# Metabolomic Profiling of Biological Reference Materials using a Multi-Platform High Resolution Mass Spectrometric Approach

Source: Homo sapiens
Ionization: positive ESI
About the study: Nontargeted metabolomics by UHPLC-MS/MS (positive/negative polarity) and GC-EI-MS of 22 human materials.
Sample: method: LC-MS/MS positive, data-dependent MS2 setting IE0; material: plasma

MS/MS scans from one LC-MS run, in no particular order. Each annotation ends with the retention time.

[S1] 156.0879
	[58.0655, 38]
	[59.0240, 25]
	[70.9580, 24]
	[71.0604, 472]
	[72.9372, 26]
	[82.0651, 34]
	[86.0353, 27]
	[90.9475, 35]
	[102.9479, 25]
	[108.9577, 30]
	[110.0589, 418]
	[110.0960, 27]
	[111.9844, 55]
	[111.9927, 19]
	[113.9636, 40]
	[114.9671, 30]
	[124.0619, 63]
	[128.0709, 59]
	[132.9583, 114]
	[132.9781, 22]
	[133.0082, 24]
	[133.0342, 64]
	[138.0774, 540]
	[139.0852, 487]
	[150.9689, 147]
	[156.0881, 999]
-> Ion C5H10N5O+, likely [M+H]+ of C5H9N5O; structure open. RT = 7.0 min.
Assigned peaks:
58.0655: C3H8N+ (C2H2N4O lost)
71.0604: C3H7N2+ (C2H3N3O lost)
110.0589: C4H6N4+•
138.0774: C5H8N5+ (H2O lost)
139.0852: C5H9N5+•
156.0881: precursor

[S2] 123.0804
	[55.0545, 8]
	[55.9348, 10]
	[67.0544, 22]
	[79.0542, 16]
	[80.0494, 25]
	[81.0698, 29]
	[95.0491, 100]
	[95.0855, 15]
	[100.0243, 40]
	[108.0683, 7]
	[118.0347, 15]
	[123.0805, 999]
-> The ion is C8H11O+. RT = 7.0 min.
Chance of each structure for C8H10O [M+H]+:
5-methylbicyclo[3.2.0]hept-3-en-2-one, CC12C=CC(=O)C1CC2: 0.17
4-Ethylphenol, CCc1ccc(O)cc1: 0.13
2-oxabicyclo[3.2.2]nona-3,6-diene, C1=CC2C=CC(CC2)O1: 0.07
something else: 0.63
Assigned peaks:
55.0545: C4H7+ (C4H4O lost)
67.0544: C5H7+ (C3H4O lost)
79.0542: C6H7+ (C2H4O lost)
81.0698: C6H9+ (C2H2O lost)
95.0491: C6H7O+ (C2H4 lost)
95.0855: C7H11+ (CO lost)
123.0805: precursor

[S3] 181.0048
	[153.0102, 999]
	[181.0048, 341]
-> The ion is C9H6ClO2+. May be an in-source fragment. RT = 7.4 min.
Assigned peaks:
153.0102: C8H6ClO+ (CO lost)
181.0048: precursor

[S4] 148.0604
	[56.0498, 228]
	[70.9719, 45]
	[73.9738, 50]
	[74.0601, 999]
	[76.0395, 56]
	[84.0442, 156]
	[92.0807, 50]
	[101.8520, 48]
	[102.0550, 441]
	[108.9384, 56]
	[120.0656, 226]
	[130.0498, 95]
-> Ion C5H10NO4+, likely [M+H]+ of C5H9NO4; structure open. Likely class: Carboxylic acids and derivatives. RT = 2.7 min.
Chance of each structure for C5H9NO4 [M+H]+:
2-formamido-3-hydroxybutanoic acid, CC(O)C(NC=O)C(=O)O: 0.38
something else: 0.62
Assigned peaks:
56.0498: C3H6N+ (C2H4O4 lost)
74.0601: C3H8NO+ (C2H2O3 lost)
76.0395: C2H6NO2+ (C3H4O2 lost)
84.0442: C4H6NO+ (CH2O2 + H2O lost)
102.0550: C4H8NO2+ (CH2O2 lost)
120.0656: C4H10NO3+ (CO lost)
130.0498: C5H8NO3+ (H2O lost)

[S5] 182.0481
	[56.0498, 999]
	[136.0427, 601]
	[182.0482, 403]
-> The ion is C5H12NO4S+. May be an in-source fragment. RT = 2.7 min.
Assigned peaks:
56.0498: C3H6N+
136.0427: C4H10NO2S+ (CH2O2 lost)
182.0482: precursor

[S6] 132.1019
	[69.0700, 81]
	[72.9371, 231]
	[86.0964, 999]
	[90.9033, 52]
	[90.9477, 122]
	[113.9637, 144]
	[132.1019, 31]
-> Ion C6H14NO2+, likely [M+H]+ of C6H13NO2; structure open. RT = 4.9 min.
Chance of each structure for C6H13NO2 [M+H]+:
Leucine, CC(C)CC(N)C(=O)O: 0.14
Isoleucine, CCC(C)C(N)C(=O)O: 0.12
Norleucine, CCCCC(N)C(=O)O: 0.05
something else: 0.69
Assigned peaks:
69.0700: C5H9+ (CH5NO2 lost)
86.0964: C5H12N+ (CH2O2 lost)
132.1019: precursor

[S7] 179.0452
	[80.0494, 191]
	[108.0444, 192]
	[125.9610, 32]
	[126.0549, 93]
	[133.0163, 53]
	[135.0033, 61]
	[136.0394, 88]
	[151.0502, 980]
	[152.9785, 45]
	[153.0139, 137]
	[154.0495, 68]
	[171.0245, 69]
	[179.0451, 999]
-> The ion is C8H7N2O3+. RT = 2.7 min.
Chance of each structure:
4-(2,4-dioxo-1H-pyrimidin-5-yl)but-3-enoic acid, O=C(O)CC=Cc1c[nH]c(=O)[nH]c1=O as [M+H-H2O]+: 0.15
3-(2,4-dioxo-1H-pyrimidin-5-yl)-2-methylprop-2-enoic acid, CC(=Cc1c[nH]c(=O)[nH]c1=O)C(=O)O as [M+H-H2O]+: 0.04
5-(2-furanylmethylidene)imidazolidine-2,4-dione, O=C1NC(=O)C(=Cc2ccco2)N1 as [M+H]+: 0.03
something else: 0.78
Assigned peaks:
80.0494: C5H6N+ (C3HNO3 lost)
108.0444: C6H6NO+ (C2HNO2 lost)
136.0394: C7H6NO2+ (HNCO lost)
151.0502: C7H7N2O2+ (CO lost)
179.0451: precursor

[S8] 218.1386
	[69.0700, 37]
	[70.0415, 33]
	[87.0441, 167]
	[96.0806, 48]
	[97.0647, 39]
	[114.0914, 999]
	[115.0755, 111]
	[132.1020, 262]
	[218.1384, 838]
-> The ion is C10H20NO4+. RT = 8.0 min.
Assigned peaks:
87.0441: C4H7O2+
96.0806: C6H10N+
114.0914: C6H12NO+
115.0755: C6H11O2+
132.1020: C6H14NO2+ (C4H6O2 lost)
218.1384: precursor

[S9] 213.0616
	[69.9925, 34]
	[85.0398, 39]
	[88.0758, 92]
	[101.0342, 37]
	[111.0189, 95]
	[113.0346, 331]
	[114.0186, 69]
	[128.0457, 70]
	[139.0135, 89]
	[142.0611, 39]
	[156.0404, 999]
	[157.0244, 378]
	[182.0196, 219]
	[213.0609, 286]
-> Ion C7H9N4O4+, likely [M+H]+ of C7H8N4O4; structure open. RT = 7.8 min.
Assigned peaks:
111.0189: C4H3N2O2+
113.0346: C4H5N2O2+
114.0186: C4H4NO3+ (C3H5N3O lost)
128.0457: C4H6N3O2+ (C3H3NO2 lost)
139.0135: C5H3N2O3+ (C2H6N2O lost)
156.0404: C5H6N3O3+ (C2H3NO lost)
157.0244: C5H5N2O4+ (C2H4N2 lost)
182.0196: C6H4N3O4+ (CH5N lost)
213.0609: precursor

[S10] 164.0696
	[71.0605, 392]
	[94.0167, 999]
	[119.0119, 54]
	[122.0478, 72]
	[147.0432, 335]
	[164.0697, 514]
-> Ion C4H11ClN5+, likely [M+H]+ of C4H10ClN5; structure open. RT = 3.9 min.
Assigned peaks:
71.0605: C3H7N2+ (CH4ClN3 lost)
122.0478: C3H9ClN3+ (CH2N2 lost)
147.0432: C4H8ClN4+ (NH3 lost)
164.0697: precursor

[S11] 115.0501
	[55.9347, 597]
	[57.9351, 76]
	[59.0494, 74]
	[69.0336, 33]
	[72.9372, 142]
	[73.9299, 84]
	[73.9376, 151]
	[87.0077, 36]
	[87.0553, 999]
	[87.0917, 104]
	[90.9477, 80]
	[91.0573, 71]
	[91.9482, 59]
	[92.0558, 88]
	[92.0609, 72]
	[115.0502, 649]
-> Ion C4H7N2O2+, likely [M+H]+ of C4H6N2O2; structure open. RT = 3.9 min.
Chance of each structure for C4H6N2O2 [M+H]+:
2,5-Diketopiperazine, OC1=NCC(O)=NC1: 0.07
Dioxy-creatinine, CN1CC(O)=NC1=O: 0.07
something else: 0.86
Assigned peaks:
59.0494: C3H7O+ (CN2O lost)
87.0553: C3H7N2O+ (CO lost)
115.0502: precursor

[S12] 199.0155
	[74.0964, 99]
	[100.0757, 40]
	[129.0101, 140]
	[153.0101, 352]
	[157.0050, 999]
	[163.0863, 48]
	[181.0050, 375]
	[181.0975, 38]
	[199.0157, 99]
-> The ion is C9H8ClO3+. RT = 7.4 min.
Assigned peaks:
129.0101: C6H6ClO+ (C3H2O2 lost)
153.0101: C8H6ClO+ (CH2O2 lost)
157.0050: C7H6ClO2+ (C2H2O lost)
181.0050: C9H6ClO2+ (H2O lost)
199.0157: precursor

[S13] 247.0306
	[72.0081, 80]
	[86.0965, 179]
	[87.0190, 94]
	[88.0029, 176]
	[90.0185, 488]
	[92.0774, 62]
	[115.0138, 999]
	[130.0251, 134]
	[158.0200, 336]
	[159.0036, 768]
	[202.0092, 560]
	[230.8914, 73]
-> Formula C6H6N4O7 ([M+H]+), rings plus double bonds: 6. No structure assigned. RT = 7.0 min.
Assigned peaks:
72.0081: C2H2NO2+
87.0190: C2H3N2O2+
88.0029: C2H2NO3+
90.0185: C2H4NO3+
115.0138: C3H3N2O3+
130.0251: C3H4N3O3+
158.0200: C4H4N3O4+ (C2H3NO3 lost)
159.0036: C4H3N2O5+ (C2H4N2O2 lost)
202.0092: C5H4N3O6+ (CH3NO lost)

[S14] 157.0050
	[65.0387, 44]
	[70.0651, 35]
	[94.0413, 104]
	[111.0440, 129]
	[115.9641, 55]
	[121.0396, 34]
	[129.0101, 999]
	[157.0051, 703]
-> Ion C7H6ClO2+, likely [M+H]+ of C7H5ClO2; structure open. RT = 7.4 min.
Assigned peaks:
65.0387: C5H5+ (C2HClO2 lost)
94.0413: C6H6O+•
129.0101: C6H6ClO+ (CO lost)
157.0051: precursor

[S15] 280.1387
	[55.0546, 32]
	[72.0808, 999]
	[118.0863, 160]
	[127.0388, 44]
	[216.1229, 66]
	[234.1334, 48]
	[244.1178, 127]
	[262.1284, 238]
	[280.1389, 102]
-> Ion C11H22NO7+, likely [M+H]+ of C11H21NO7; structure open. RT = 2.8 min.
Chance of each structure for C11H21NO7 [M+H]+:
CC(C)C(N)C(=O)OCC(O)C(O)C(O)C(O)C=O: 0.25
CC(C)C(N)C(=O)OCC1OC(O)C(O)C(O)C1O: 0.14
CC(C)C(N)C(=O)OC(C=O)C(O)C(O)C(O)CO: 0.05
CC(C)C(N)C(=O)OC1C(O)C(O)OC(CO)C1O: 0.04
CC(C)C(N)C(=O)OC1C(O)OC(CO)C(O)C1O: 0.04
something else: 0.48
Assigned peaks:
72.0808: C4H10N+
118.0863: C5H12NO2+
127.0388: C6H7O3+
216.1229: C10H18NO4+ (CH2O2 + H2O lost)
234.1334: C10H20NO5+ (CH2O2 lost)
244.1178: C11H18NO5+ (2 H2O lost)
262.1284: C11H20NO6+ (H2O lost)
280.1389: precursor

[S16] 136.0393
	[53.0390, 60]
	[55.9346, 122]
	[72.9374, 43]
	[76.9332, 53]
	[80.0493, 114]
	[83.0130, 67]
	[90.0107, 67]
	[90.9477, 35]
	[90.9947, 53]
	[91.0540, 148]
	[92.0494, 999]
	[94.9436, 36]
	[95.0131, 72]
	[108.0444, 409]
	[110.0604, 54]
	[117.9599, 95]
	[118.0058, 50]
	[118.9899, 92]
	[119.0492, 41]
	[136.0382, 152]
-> The ion is C7H6NO2+. RT = 7.0 min.
Chance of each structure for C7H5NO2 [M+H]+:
1H-pyrano[3,2-b]pyrrol-5-one, O=c1ccc2[nH]ccc2o1: 0.13
2H-pyrano[3,4-c]pyrrol-4-one, O=c1occc2c[nH]cc12: 0.07
O=c1ccc2c[nH]cc2o1 (in silico): 0.06
1H-pyrano[4,3-b]pyrrol-4-one, O=c1occc2[nH]ccc12: 0.05
something else: 0.69
Assigned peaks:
53.0390: C4H5+ (C3HNO2 lost)
80.0493: C5H6N+ (C2O2 lost)
83.0130: C4H3O2+ (C3H3N lost)
92.0494: C6H6N+ (CO2 lost)
95.0131: C5H3O2+ (C2H3N lost)
108.0444: C6H6NO+ (CO lost)
136.0382: precursor

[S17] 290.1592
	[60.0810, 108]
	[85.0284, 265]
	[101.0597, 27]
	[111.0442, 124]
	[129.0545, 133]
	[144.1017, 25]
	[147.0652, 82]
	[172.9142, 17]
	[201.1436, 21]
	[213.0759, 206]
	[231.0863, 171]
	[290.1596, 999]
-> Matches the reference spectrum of CAR 6:1;O2: C13H23NO6, ion [M+H]+. Only the carbons, unsaturation and extra oxygens of the chain are known. RT = 7.5 min.
Assigned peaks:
60.0810: C3H10N+
85.0284: C4H5O2+
111.0442: C6H7O2+
129.0545: C6H9O3+
144.1017: C7H14NO2+
213.0759: C10H13O5+ (C3H11NO lost)
231.0863: C10H15O6+ (C3H9N lost)
290.1596: precursor
